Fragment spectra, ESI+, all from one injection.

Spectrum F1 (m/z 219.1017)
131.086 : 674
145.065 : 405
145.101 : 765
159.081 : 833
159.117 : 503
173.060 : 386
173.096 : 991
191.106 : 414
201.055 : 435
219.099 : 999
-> Unassigned. Observed at 3.9 min.

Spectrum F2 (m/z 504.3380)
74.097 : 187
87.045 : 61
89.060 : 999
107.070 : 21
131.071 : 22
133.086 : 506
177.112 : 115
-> Likely formula C22H46O11 ([M+NH4]+, ion C22H50NO11+). Likely class: Organooxygen compounds. Confidence 0.94. Observed at 3.3 min.
Peak assignments: 87.045: C4H7O2+; 89.060: C4H9O2+; 133.086: C6H13O3+; 177.112: C8H17O4+
Structure candidates for C22H46O11 [M+NH4]+, most likely first: CCOCCOCCOCCOCCOCCOCCOCCOCCOCCOCCO (0.50); CCC(O)COCCOCCOCCOCCOCCOCCOCCOCCOCCO (0.04); other (0.46)

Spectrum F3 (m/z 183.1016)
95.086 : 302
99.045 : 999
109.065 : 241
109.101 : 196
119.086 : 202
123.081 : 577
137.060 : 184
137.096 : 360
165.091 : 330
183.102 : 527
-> Ion formula C10H15O3+; adduct and structure open. Confidence 0.97. Observed at 3.4 min.
Peak assignments: 95.086: C7H11+; 99.045: C5H7O2+; 109.065: C7H9O+; 109.101: C8H13+; 119.086: C9H11+; 123.081: C8H11O+; 137.060: C8H9O2+; 137.096: C9H13O+; 165.091: C10H13O2+; 183.102: precursor

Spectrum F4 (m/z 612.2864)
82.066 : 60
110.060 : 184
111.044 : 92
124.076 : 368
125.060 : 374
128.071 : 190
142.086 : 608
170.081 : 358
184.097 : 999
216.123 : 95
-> Best ion formula, uncertain: C26H46NO15+. Likely class: Organooxygen compounds. Confidence 0.78. Observed at 3.8 min.
Peak assignments: 82.066: C5H8N+; 110.060: C6H8NO+; 111.044: C6H7O2+; 124.076: C7H10NO+; 125.060: C7H9O2+; 128.071: C6H10NO2+; 142.086: C7H12NO2+; 170.081: C8H12NO3+; 184.097: C9H14NO3+; 216.123: C10H18NO4+

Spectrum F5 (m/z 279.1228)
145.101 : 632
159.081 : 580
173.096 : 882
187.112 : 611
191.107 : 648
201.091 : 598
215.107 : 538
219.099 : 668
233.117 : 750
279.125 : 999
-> Ion formula C15H19O5+; adduct and structure open. Confidence 1.00. Observed at 4.0 min.
Peak assignments: 145.101: C11H13+; 159.081: C11H11O+; 173.096: C12H13O+; 187.112: C13H15O+; 191.107: C12H15O2+; 201.091: C13H13O2+; 215.107: C14H15O2+; 233.117: C14H17O3+; 279.125: precursor

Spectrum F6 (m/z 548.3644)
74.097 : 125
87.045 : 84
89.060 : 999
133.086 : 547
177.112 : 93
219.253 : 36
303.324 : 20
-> Likely formula C24H50O12 ([M+NH4]+, ion C24H54NO12+). Likely class: Organooxygen compounds. Confidence 0.93. Observed at 3.5 min.
Peak assignments: 87.045: C4H7O2+; 89.060: C4H9O2+; 133.086: C6H13O3+; 177.112: C8H17O4+
Structure candidates for C24H50O12 [M+NH4]+, most likely first: CCOCCOCCOCCOCCOCCOCCOCCOCCOCCOCCOCCO (in silico) (0.13); other (0.87)

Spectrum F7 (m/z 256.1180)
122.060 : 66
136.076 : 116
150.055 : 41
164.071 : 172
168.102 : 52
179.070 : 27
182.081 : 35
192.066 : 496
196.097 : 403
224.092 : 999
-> Likely formula C12H17NO5 ([M+H]+, ion C12H18NO5+). Confidence 0.94. Observed at 3.9 min.
Peak assignments: 122.060: C7H8NO+; 136.076: C8H10NO+; 150.055: C8H8NO2+; 164.071: C9H10NO2+; 168.102: C9H14NO2+; 192.066: C10H10NO3+; 196.097: C10H14NO3+; 224.092: C11H14NO4+
Structure candidates for C12H17NO5 [M+H]+, most likely first: COC(=O)CCC1(C)C=C(CC(=O)OC)NC1=O (0.08); COC(=O)C=C1CNC(=O)C1(C)CCC(=O)OC (0.06); COC(=O)CCC1C(=O)NC2(C)OC(=O)CC12C (0.04); other (0.82)

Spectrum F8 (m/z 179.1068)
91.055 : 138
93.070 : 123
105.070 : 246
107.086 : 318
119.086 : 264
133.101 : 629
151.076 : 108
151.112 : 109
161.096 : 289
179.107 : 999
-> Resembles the [M+H-2H2O]+ spectrum of Dihydrojasmonic Acid (CCCCCC1C(=O)CCC1CC(=O)O, m/z 177.1274); the precursor differs by +O -CH2. Ion formula C11H15O2+. Treat the relationship as a lead only. Observed at 4.1 min.
Peak assignments: 91.055: C7H7+; 93.070: C7H9+; 105.070: C8H9+; 107.086: C8H11+; 119.086: C9H11+; 133.101: C10H13+; 151.076: C9H11O2+; 151.112: C10H15O+; 161.096: C11H13O+; 179.107: precursor

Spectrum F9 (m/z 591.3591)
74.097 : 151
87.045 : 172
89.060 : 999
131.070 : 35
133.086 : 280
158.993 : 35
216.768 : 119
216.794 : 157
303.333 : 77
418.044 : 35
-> Best structure, with high confidence: HO-PEG13-OH, OCCOCCOCCOCCOCCOCCOCCOCCOCCOCCOCCOCCOCCO (C26H54O14, [M+H]+). Confidence 0.93. Observed at 3.9 min.
Peak assignments: 87.045: C4H7O2+; 89.060: C4H9O2+ (piece *CCOCCO); 133.086: C6H13O3+ (piece *CCOCCOCCO)
Structure candidates for C26H54O14 [M+H]+, most likely first: HO-PEG13-OH, OCCOCCOCCOCCOCCOCCOCCOCCOCCOCCOCCOCCOCCO (0.93); other (0.07)

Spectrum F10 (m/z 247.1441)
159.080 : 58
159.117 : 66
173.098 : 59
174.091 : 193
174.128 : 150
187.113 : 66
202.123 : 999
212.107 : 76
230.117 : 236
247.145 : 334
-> Ion formula C14H19N2O2+; adduct and structure open. Confidence 1.00. Observed at 4.3 min.
Peak assignments: 159.080: C11H11O+; 159.117: C12H15+; 174.091: C11H12NO+; 174.128: C12H16N+; 187.113: C13H15O+; 202.123: C13H16NO+; 212.107: C14H14NO+; 230.117: C14H16NO2+; 247.145: precursor

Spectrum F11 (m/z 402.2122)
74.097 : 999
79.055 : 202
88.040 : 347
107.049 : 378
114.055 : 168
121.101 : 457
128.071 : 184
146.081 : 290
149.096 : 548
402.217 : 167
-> Ion formula C19H32NO8+; adduct and structure open. Confidence 0.98. Observed at 4.2 min.
Peak assignments: 74.097: C4H12N+; 79.055: C6H7+; 88.040: C3H6NO2+; 107.049: C7H7O+; 114.055: C5H8NO2+; 121.101: C9H13+; 128.071: C6H10NO2+; 146.081: C6H12NO3+; 149.096: C10H13O+; 402.217: precursor

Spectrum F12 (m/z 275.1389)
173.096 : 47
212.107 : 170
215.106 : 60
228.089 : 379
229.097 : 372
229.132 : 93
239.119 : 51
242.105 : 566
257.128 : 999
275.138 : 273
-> Likely formula C15H18N2O3 ([M+H]+, ion C15H19N2O3+). Confidence 0.92. Observed at 4.1 min.
Peak assignments: 173.096: C12H13O+; 212.107: C14H14NO+; 229.097: C13H13N2O2+; 239.119: C15H15N2O+; 242.105: C14H14N2O2+•; 257.128: C15H17N2O2+; 275.138: precursor

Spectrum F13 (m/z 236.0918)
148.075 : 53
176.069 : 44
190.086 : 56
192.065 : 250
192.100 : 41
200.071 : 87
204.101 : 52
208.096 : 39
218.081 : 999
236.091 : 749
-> Ion formula C12H14NO4+; adduct and structure open. Confidence 1.00. Observed at 3.4 min.
Peak assignments: 192.065: C10H10NO3+; 200.071: C12H10NO2+; 218.081: C12H12NO3+; 236.091: precursor

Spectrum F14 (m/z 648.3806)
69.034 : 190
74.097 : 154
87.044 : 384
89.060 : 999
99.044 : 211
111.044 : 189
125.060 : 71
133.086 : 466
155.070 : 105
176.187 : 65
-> Likely formula C28H54O15 ([M+NH4]+, ion C28H58NO15+). Confidence 0.91. Observed at 3.9 min.
Peak assignments: 69.034: C4H5O+; 87.044: C4H7O2+; 89.060: C4H9O2+; 99.044: C5H7O2+; 111.044: C6H7O2+; 125.060: C7H9O2+; 133.086: C6H13O3+; 155.070: C8H11O3+
Structure candidates for C28H54O15 [M+NH4]+, most likely first: OCCOCCOCCOCCOCCOCCOC1COC2C(OCCOCCOCCOCCOCCO)COC12 (in silico) (0.14); other (0.86)

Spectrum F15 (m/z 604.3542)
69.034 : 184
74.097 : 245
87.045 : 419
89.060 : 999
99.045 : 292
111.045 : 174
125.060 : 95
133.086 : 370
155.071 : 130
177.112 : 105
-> Ion formula C26H54NO14+; adduct and structure open. Confidence 0.97. Observed at 3.7 min.
Peak assignments: 69.034: C4H5O+; 87.045: C4H7O2+; 89.060: C4H9O2+; 99.045: C5H7O2+; 111.045: C6H7O2+; 125.060: C7H9O2+; 133.086: C6H13O3+; 155.071: C8H11O3+; 177.112: C8H17O4+

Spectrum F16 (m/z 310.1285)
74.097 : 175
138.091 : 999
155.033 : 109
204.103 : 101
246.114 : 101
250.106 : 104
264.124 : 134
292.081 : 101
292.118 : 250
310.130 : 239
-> Ion formula C15H20NO6+; adduct and structure open. Confidence 0.99. Observed at 3.4 min.
Peak assignments: 74.097: C4H12N+; 138.091: C8H12NO+; 204.103: C12H14NO2+; 246.114: C14H16NO3+; 264.124: C14H18NO4+; 292.118: C15H18NO5+; 310.130: precursor

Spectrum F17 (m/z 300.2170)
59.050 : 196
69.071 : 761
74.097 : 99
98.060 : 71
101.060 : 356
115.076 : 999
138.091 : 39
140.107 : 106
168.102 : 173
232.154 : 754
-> Ion formula C16H30NO4+; adduct and structure open. Confidence 0.93. Observed at 3.7 min.
Peak assignments: 59.050: C3H7O+; 69.071: C5H9+; 74.097: C4H12N+; 98.060: C5H8NO+; 101.060: C5H9O2+; 115.076: C6H11O2+; 140.107: C8H14NO+; 168.102: C9H14NO2+; 232.154: C11H22NO4+

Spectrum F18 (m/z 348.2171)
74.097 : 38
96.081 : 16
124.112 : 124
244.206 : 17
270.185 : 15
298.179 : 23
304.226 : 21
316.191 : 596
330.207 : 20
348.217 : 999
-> Likely formula C20H29NO4 ([M+H]+, ion C20H30NO4+). Confidence 0.87. Observed at 3.8 min.
Peak assignments: 74.097: C4H12N+; 124.112: C8H14N+; 316.191: C19H26NO3+; 348.217: precursor

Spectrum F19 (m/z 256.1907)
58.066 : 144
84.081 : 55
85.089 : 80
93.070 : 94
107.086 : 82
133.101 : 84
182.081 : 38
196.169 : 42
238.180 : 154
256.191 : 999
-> Ion formula C14H26NO3+; adduct and structure open. Confidence 0.99. Observed at 3.4 min.
Peak assignments: 58.066: C3H8N+; 84.081: C5H10N+; 93.070: C7H9+; 107.086: C8H11+; 133.101: C10H13+; 196.169: C12H22NO+; 238.180: C14H24NO2+; 256.191: precursor

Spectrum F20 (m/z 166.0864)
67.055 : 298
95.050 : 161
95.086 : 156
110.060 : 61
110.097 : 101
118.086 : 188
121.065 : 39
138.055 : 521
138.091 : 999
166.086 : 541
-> Ion formula C9H12NO2+; adduct and structure open. Confidence 0.99. Observed at 3.7 min.
Peak assignments: 67.055: C5H7+; 95.050: C6H7O+; 95.086: C7H11+; 110.060: C6H8NO+; 110.097: C7H12N+; 138.055: C7H8NO2+; 138.091: C8H12NO+; 166.086: precursor

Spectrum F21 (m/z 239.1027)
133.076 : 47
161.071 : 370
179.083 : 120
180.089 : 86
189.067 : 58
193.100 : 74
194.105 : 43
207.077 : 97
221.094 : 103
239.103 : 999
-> Likely formula C11H14N2O4 ([M+H]+, ion C11H15N2O4+). Confidence 0.96. Observed at 3.4 min.
Peak assignments: 133.076: C8H9N2+; 161.071: C9H9N2O+; 179.083: C9H11N2O2+; 180.089: C9H12N2O2+•; 189.067: C10H9N2O2+; 194.105: C10H14N2O2+•; 207.077: C10H11N2O3+; 221.094: C11H13N2O3+; 239.103: precursor
Structure candidates for C11H14N2O4 [M+H]+, most likely first: 3-[5-(3-methoxy-3-oxopropyl)pyrazin-2-yl]propanoic acid, COC(=O)CCc1cnc(CCC(=O)O)cn1 (0.17); other (0.83)

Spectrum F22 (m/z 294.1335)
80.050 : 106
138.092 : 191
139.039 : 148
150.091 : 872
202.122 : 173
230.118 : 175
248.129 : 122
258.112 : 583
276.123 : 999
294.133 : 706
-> Likely formula C15H19NO5 ([M+H]+, ion C15H20NO5+). Confidence 0.81. Observed at 4.3 min.
Peak assignments: 80.050: C5H6N+; 138.092: C8H12NO+; 139.039: C7H7O3+; 150.091: C9H12NO+; 230.118: C14H16NO2+; 248.129: C14H18NO3+; 258.112: C15H16NO3+; 276.123: C15H18NO4+; 294.133: precursor

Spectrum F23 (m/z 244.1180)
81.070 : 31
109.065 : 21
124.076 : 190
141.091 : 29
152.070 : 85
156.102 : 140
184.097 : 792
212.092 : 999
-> Ion formula C11H18NO5+; adduct and structure open. Confidence 1.00. Observed at 3.9 min.
Peak assignments: 124.076: C7H10NO+; 152.070: C8H10NO2+; 156.102: C8H14NO2+; 184.097: C9H14NO3+; 212.092: C10H14NO4+

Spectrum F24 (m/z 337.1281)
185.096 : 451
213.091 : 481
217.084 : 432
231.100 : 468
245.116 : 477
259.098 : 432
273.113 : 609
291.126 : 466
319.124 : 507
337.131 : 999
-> Ion formula C17H21O7+; adduct and structure open. Confidence 0.93. Observed at 3.4 min.
Peak assignments: 185.096: C13H13O+; 213.091: C14H13O2+; 273.113: C16H17O4+; 337.131: precursor

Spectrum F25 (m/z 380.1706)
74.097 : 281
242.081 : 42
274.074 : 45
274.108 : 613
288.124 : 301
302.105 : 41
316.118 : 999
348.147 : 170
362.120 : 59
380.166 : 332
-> Ion formula C19H26NO7+; adduct and structure open. Confidence 0.96. Observed at 3.4 min.
Peak assignments: 74.097: C4H12N+; 274.108: C15H16NO4+; 288.124: C16H18NO4+; 316.118: C17H18NO5+

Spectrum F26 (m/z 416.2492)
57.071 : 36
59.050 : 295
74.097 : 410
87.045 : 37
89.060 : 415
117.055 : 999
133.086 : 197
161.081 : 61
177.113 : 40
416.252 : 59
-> Ion formula C17H38NO10+; adduct and structure open. Confidence 0.93. Observed at 3.6 min.
Peak assignments: 59.050: C3H7O+; 89.060: C4H9O2+; 117.055: C5H9O3+; 133.086: C6H13O3+; 161.081: C7H13O4+; 416.252: precursor

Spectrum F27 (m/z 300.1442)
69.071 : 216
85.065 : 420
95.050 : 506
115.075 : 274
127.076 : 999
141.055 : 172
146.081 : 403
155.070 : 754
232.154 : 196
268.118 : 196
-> Ion formula C14H22NO6+; adduct and structure open. Confidence 1.00. Observed at 3.8 min.
Peak assignments: 69.071: C5H9+; 85.065: C5H9O+; 95.050: C6H7O+; 115.075: C6H11O2+; 127.076: C7H11O2+; 141.055: C7H9O3+; 146.081: C6H12NO3+; 155.070: C8H11O3+; 268.118: C13H18NO5+

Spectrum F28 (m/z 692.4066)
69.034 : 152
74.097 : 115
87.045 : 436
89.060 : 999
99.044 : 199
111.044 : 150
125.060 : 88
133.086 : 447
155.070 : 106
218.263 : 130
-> Likely formula C30H58O16 ([M+NH4]+, ion C30H62NO16+). Confidence 0.93. Observed at 4.0 min.
Peak assignments: 69.034: C4H5O+; 87.045: C4H7O2+; 89.060: C4H9O2+; 99.044: C5H7O2+; 111.044: C6H7O2+; 125.060: C7H9O2+; 133.086: C6H13O3+; 155.070: C8H11O3+
Structure candidates for C30H58O16 [M+NH4]+, most likely first: OCCOCCOCCOCCOCCOCCOC1COC2C(OCCOCCOCCOCCOCCOCCO)COC12 (in silico) (0.13); O=C(O)CCCCC(=O)OCCOCCOCCOCCOCCOCCOCCOCCOCCOCCOCCOCCO (0.05); O=C(CCCCC(=O)OCCOCCOCCOCCOCCOCCO)OCCOCCOCCOCCOCCOCCO (in silico) (0.03); other (0.79)

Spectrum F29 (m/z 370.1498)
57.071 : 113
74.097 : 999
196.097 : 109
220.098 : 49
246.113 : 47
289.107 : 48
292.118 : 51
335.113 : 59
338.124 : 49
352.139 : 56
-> Best ion formula, uncertain: C17H24NO8+. Confidence 0.81. Observed at 3.4 min.
Peak assignments: 57.071: C4H9+; 74.097: C4H12N+; 196.097: C10H14NO3+; 220.098: C12H14NO3+; 246.113: C14H16NO3+; 289.107: C16H17O5+; 292.118: C15H18NO5+; 335.113: C17H19O7+; 338.124: C16H20NO7+

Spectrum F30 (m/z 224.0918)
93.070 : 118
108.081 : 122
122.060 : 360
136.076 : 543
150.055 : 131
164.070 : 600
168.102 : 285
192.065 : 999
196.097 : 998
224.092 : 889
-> Ion formula C11H14NO4+; adduct and structure open. Confidence 1.00. Observed at 3.9 min.
Peak assignments: 93.070: C7H9+; 108.081: C7H10N+; 122.060: C7H8NO+; 136.076: C8H10NO+; 150.055: C8H8NO2+; 164.070: C9H10NO2+; 168.102: C9H14NO2+; 192.065: C10H10NO3+; 196.097: C10H14NO3+; 224.092: precursor

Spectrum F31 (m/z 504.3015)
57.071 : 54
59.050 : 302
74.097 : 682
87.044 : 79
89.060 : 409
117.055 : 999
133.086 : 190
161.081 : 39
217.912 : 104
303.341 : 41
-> Ion formula C21H46NO12+; adduct and structure open. Likely class: Carboxylic acids and derivatives. Confidence 0.98. Observed at 4.0 min.
Peak assignments: 57.071: C4H9+; 59.050: C3H7O+; 87.044: C4H7O2+; 89.060: C4H9O2+; 117.055: C5H9O3+; 133.086: C6H13O3+

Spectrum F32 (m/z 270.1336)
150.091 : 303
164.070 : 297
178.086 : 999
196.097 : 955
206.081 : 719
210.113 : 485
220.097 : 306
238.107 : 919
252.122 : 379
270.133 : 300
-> Ion formula C13H20NO5+; adduct and structure open. Confidence 1.00. Observed at 4.1 min.
Peak assignments: 150.091: C9H12NO+; 178.086: C10H12NO2+; 196.097: C10H14NO3+; 206.081: C11H12NO3+; 210.113: C11H16NO3+; 220.097: C12H14NO3+; 238.107: C12H16NO4+; 270.133: precursor

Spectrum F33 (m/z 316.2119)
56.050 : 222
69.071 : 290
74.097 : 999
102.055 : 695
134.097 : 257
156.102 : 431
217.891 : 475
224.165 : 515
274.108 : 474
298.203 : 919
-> Likely formula C16H29NO5 ([M+H]+, ion C16H30NO5+). Confidence 0.82. Observed at 3.5 min.
Peak assignments: 56.050: C3H6N+; 69.071: C5H9+; 74.097: C4H12N+; 102.055: C4H8NO2+; 134.097: C9H12N+; 156.102: C8H14NO2+; 224.165: C13H22NO2+; 298.203: C16H28NO4+

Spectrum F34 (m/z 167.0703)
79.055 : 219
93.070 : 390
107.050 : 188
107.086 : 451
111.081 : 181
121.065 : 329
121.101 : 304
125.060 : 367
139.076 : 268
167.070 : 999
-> Ion formula C9H11O3+; adduct and structure open. Confidence 1.00. Observed at 3.9 min.
Peak assignments: 79.055: C6H7+; 93.070: C7H9+; 107.050: C7H7O+; 111.081: C7H11O+; 121.065: C8H9O+; 125.060: C7H9O2+; 139.076: C8H11O2+; 167.070: precursor

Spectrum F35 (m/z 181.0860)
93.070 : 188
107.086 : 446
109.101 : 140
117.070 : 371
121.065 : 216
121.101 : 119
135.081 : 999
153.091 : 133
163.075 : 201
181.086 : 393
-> Ion formula C10H13O3+; adduct and structure open. Confidence 1.00. Observed at 3.6 min.
Peak assignments: 93.070: C7H9+; 107.086: C8H11+; 109.101: C8H13+; 117.070: C9H9+; 121.065: C8H9O+; 135.081: C9H11O+; 153.091: C9H13O2+; 163.075: C10H11O2+; 181.086: precursor

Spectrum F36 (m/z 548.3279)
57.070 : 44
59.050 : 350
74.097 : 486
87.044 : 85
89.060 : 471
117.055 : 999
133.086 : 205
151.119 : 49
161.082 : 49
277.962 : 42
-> Ion formula C23H50NO13+; adduct and structure open. Confidence 0.98. Observed at 4.2 min.
Peak assignments: 57.070: C4H9+; 59.050: C3H7O+; 87.044: C4H7O2+; 89.060: C4H9O2+; 117.055: C5H9O3+; 133.086: C6H13O3+; 161.082: C7H13O4+

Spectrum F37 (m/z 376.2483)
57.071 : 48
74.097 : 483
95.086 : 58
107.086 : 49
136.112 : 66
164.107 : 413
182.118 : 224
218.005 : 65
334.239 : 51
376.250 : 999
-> Ion formula C22H34NO4+; adduct and structure open. Confidence 0.99. Observed at 4.1 min.
Peak assignments: 57.071: C4H9+; 74.097: C4H12N+; 95.086: C7H11+; 107.086: C8H11+; 136.112: C9H14N+; 164.107: C10H14NO+; 182.118: C10H16NO2+; 334.239: C20H32NO3+; 376.250: precursor

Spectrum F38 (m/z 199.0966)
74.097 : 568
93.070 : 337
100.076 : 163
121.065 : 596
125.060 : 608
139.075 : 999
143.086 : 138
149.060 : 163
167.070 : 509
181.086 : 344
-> Likely formula C10H14O4 ([M+H]+, ion C10H15O4+). Confidence 0.90. Observed at 4.2 min.
Peak assignments: 93.070: C7H9+; 121.065: C8H9O+; 125.060: C7H9O2+; 139.075: C8H11O2+; 149.060: C9H9O2+; 167.070: C9H11O3+; 181.086: C10H13O3+

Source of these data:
Source given for the study: environmental samples
MS platform: Q Exactive HF
Preparation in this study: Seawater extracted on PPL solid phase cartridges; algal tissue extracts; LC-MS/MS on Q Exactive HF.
Sample metadata: water position: Mid_water; setting: kelp forest site 1; extract: PPL solid phase extraction; material: seawater dissolved organic matter
Project: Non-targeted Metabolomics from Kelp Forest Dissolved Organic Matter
